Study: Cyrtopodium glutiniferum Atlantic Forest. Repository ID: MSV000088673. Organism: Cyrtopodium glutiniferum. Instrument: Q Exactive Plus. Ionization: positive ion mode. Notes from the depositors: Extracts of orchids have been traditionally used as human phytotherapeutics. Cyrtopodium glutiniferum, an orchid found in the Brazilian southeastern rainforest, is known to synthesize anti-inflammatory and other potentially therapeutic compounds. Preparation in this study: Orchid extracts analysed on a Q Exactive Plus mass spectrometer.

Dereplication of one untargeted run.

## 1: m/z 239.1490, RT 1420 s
LARGE: [89.0604 [C4H9O2+],133.0863 [C6H13O3+]]
MEDIUM: [69.0706 [C5H9+],81.0705 [C6H9+],95.0860 [C7H11+]]
SMALL: [67.0548 [C5H7+],81.0341 [C5H5O+],90.0638,183.1172,222.0760]
Interpretation: The ion is C10H23O6+. Possibly formed in the source.

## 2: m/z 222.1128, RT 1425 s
LARGE: [58.0660 [C3H8N+],119.0497 [C8H7O+],149.0236 [C8H5O3+],222.1126 [precursor]]
MEDIUM: [91.0549 [C7H7+],135.0443 [C8H7O2+],163.0395 [C9H7O3+],178.1230 [C11H16NO+],180.0935,205.0988]
Interpretation: The ion is C12H16NO3+.

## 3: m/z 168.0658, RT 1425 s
LARGE: [127.0394 [C6H7O3+],168.0660 [precursor]]
MEDIUM: [122.0605 [C7H8NO+],126.0555 [C6H8NO2+],127.0587,140.0709 [C7H10NO2+],141.0705,150.0553 [C8H8NO2+],151.0867,154.0782]
Interpretation: The ion is C8H10NO3+.

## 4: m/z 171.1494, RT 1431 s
LARGE: [72.0452 [C3H6NO+],89.0716 [C3H9N2O+],171.1495 [precursor]]
MEDIUM: [83.0862 [C6H11+],126.0554]
SMALL: [55.0551 [C4H7+],73.0484,98.0607 [C5H8NO+],111.0558,153.0655]
Interpretation: Ion C9H19N2O+, likely [M+H]+ of C9H18N2O; structure open.
Structure candidates for C9H18N2O [M+H]+, most likely first: 3-Cyclohexyl-1,1-dimethylurea, CN(C)C(=O)NC1CCCCC1, p=0.20; other, p=0.80

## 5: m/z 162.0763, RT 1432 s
LARGE: [60.0453 [C2H6NO+],85.0291 [C4H5O2+],144.0659 [C6H10NO3+],162.0765 [precursor]]
MEDIUM: [58.0296 [C2H4NO+],86.0244 [C3H4NO2+],97.0291 [C5H5O2+],98.0607 [C5H8NO+],116.0711 [C5H10NO2+],126.0554 [C6H8NO2+]]
Interpretation: The ion is C6H12NO4+.
Structure candidates, most likely first: 2-amino-3,4,5,6-tetrahydroxyhexanal, NC(C=O)C(O)C(O)C(O)CO as [M+H-H2O]+, p=0.11; Glucosamine, NC1C(O)OC(CO)C(O)C1O as [M+H-H2O]+, p=0.05; 3-amino-2,3-dideoxy-scyllo-inosose, NC1CC(=O)C(O)C(O)C1O as [M+H]+, p=0.03; other, p=0.81

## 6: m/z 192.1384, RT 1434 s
LARGE: [105.0705 [C8H9+],133.0653 [C9H9O+],192.1386 [precursor]]
MEDIUM: [58.0660 [C3H8N+],91.0549 [C7H7+],119.0498 [C8H7O+]]
SMALL: [128.0200,133.1012 [C10H13+],134.0688,175.0870]
Interpretation: The ion is C12H18NO+.

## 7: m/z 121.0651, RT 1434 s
LARGE: [121.0653 [precursor]]
MEDIUM: [80.9486,91.0549 [C7H7+],93.0454,93.0706 [C7H9+],94.0658,95.0498 [C6H7O+],103.0551 [C8H7+]]
SMALL: [53.0393 [C4H5+],105.0706]
Interpretation: The ion is C8H9O+.

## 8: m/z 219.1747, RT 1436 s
LARGE: [219.1746 [precursor]]
MEDIUM: [71.0862 [C5H11+],90.0554,91.0548 [C7H7+],203.1440 [C14H19O+],205.1589 [C14H21O+]]
SMALL: [82.9453,177.1273 [C12H17O+],192.1014,204.0927]
Interpretation: The ion is C15H23O+.
Structure candidates for C15H24O2 [M+H-H2O]+, most likely first: 3,5-Di-tert-butyl-4-hydroxybenzyl alcohol, CC(C)(C)c1cc(CO)cc(C(C)(C)C)c1O, p=0.06; 2,6-di-tert-butyl-4-methoxyphenol, COc1cc(C(C)(C)C)c(O)c(C(C)(C)C)c1, p=0.05; other, p=0.89

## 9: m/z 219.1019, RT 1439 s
LARGE: [71.0864 [C5H11+],149.0237 [C8H5O3+]]
MEDIUM: [53.0031 [C3HO+]]
SMALL: [72.0897,82.9456,121.0289 [C7H5O2+],150.0271,177.1278,203.1436,205.1592]
Interpretation: The ion is C13H15O3+. Class: Benzene and substituted derivatives.

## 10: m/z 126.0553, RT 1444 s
LARGE: [126.0554 [precursor]]
MEDIUM: [108.0450 [C6H6NO+]]
SMALL: [80.0502 [C5H6N+],81.0342 [C5H5O+],109.0290 [C6H5O2+],109.0486]
Interpretation: Ion C6H8NO2+, likely [M+H]+ of C6H7NO2; structure open.
Structure candidates for C6H7NO2 [M+H]+, most likely first: 4-iminocyclohexa-1,5-diene-1,3-diol, N=C1C=CC(O)=CC1O, p=0.12; 4-Aminocatechol, Nc1ccc(O)c(O)c1, p=0.11; 2-aminobenzene-1,3-diol, Nc1c(O)cccc1O, p=0.07; 3-aminobenzene-1,2-diol, Nc1cccc(O)c1O, p=0.05; aminohydroquinone, Nc1cc(O)ccc1O, p=0.04; other, p=0.61

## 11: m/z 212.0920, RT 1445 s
LARGE: [88.0763 [C4H10NO+],91.0549 [C7H7+],98.0607 [C5H8NO+],212.0936 [precursor]]
MEDIUM: [83.0861 [C6H11+],97.1017 [C7H13+],153.0660,171.1496,194.0815 [C10H12NO3+],195.1134]
Interpretation: The ion is C10H14NO4+.

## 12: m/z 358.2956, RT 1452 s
LARGE: [74.0608 [C3H8NO+],95.0862 [C7H11+],102.0556 [C4H8NO2+],120.0659 [C4H10NO3+]]
MEDIUM: [67.0550 [C5H7+],159.1021 [C8H15O3+],164.9209,341.2689]
SMALL: [57.0706 [C4H9+],96.9223]
Interpretation: The ion is C20H40NO4+. Class: Carboxylic acids and derivatives.
